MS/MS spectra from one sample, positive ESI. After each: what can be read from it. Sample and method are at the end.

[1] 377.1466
189.077   8
243.090   8 <C17H11N2+>
244.099   26
245.103   16
256.098   17
257.106   82 <C18H13N2+>
258.110   21
271.120   25
273.140   10 <C19H17N2+>
299.118   29 <C20H15N2O+ loss of C2H6O3>
300.120   9
304.118   6
313.206   8
317.128   84 <C20H17N2O2+ loss of C2H4O2>
318.130   22
359.136   6 <C22H19N2O3+ loss of H2O>
360.143   7
377.148   100 <C22H21N2O4+ (precursor)>
Interpretation: Ion C22H21N2O4+, likely [M+H]+ of C22H20N2O4; structure open. Elutes at 5.1 min.
Structure candidates for C22H20N2O4 [M+H]+, most likely first: 11% O=C(O)CCc1c(-c2[nH]c3ccccc3c2CCC(=O)O)[nH]c2ccccc12 (in silico); 89% other

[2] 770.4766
98.983   18 <H4O4P+>
127.036   18
134.062   24 <C8H8NO+>
135.001   16
142.021   21
150.128   20 <C10H16N+>
152.067   31
170.078   16
184.035   27 <C4H11NO5P+>
184.074   33
195.009   20
225.013   16 <C6H10O7P+>
268.051   29
283.137   18
286.073   41 <C15H12NO5+>
328.111   17
467.414   35 <C29H55O4+>
770.473   100 <C44H69NO8P+ (precursor)>
Interpretation: Level 3: PC 36:10 | C44H68NO8P | [M+H]+. Only the total of carbons and double bonds is known. Elutes at 12.3 min.

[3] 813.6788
125.000   3 <C2H6O4P+>
184.073   100
185.076   7
186.078   5
811.664   3
813.680   23 <C47H94N2O6P+ (precursor)>
Interpretation: SM 42:2;O2, C47H93N2O6P, [M+H]+ (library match). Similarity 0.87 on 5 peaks. Elutes at 12.6 min.

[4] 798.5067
109.032   17
127.041   25
142.028   16
153.076   15 <C5H13O5+>
184.073   44 <C5H15NO4P+>
195.101   15 <C11H15O3+>
232.043   18
245.096   15
257.209   26 <C15H29O3+>
265.280   16
286.067   39
329.242   15
476.189   17
517.385   15
795.607   16
796.483   16
796.657   15
798.505   100 <C46H73NO8P+ (precursor)>
Interpretation: Level 3: PC 38:10 | C46H72NO8P | [M+H]+. Sum composition; the individual chains are not resolved. Elutes at 13.1 min.

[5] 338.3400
97.103   2 <C7H13+>
109.100   2 <C8H13+>
114.091   3 <C6H12NO+>
121.100   4 <C9H13+>
135.115   4 <C10H15+>
149.132   3 <C11H17+>
163.147   3 <C12H19+>
170.152   3 <C10H20NO+>
177.165   2 <C13H21+>
184.169   4 <C11H22NO+>
198.183   2 <C12H24NO+>
219.209   2
282.275   3
303.304   9 <C22H39+ loss of H2O + NH3>
304.306   3
321.314   26 <C22H41O+ loss of NH3>
322.319   2
338.341   100 <C22H44NO+ (precursor)>
Interpretation: [M+H]+ of C22H43NO. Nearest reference: FA 22:1 amide; the fit is partial. Elutes at 13.2 min.

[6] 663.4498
341.224   6
359.219   8
363.170   9
375.209   9
383.141   13 <C22H24O4P+>
384.149   13
439.205   54 <C26H32O4P+>
440.208   22
495.268   79 <C30H40O4P+>
496.265   37
551.321   22
552.328   8
607.388   42 <C38H56O4P+ loss of C4H8>
608.394   17
648.715   7
660.479   6
661.437   7
663.451   100 <C42H64O4P+ (precursor)>
Interpretation: Level 3: C42H63O4P | [M+H]+ | Tris(2,4-di-tert-butylphenyl)phosphate or isomer | CC(C)(C)c1ccc(OP(=O)(Oc2ccc(C(C)(C)C)cc2C(C)(C)C)Oc2ccc(C(C)(C)C)cc2C(C)(C)C)c(C(C)(C)C)c1. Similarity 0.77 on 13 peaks. Elutes at 13.5 min.

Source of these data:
Organism or sample type: Actinomyces meyeri
Instrument: maXis
Preparation in this study: Biofilm ethyl acetate extraction, then acetonitrile/methanol; UHPLC Kinetex C18 with maXis qTOF, positive ESI, m/z 100-2000, data-dependent MS/MS.
Material: biofilm extract
Project: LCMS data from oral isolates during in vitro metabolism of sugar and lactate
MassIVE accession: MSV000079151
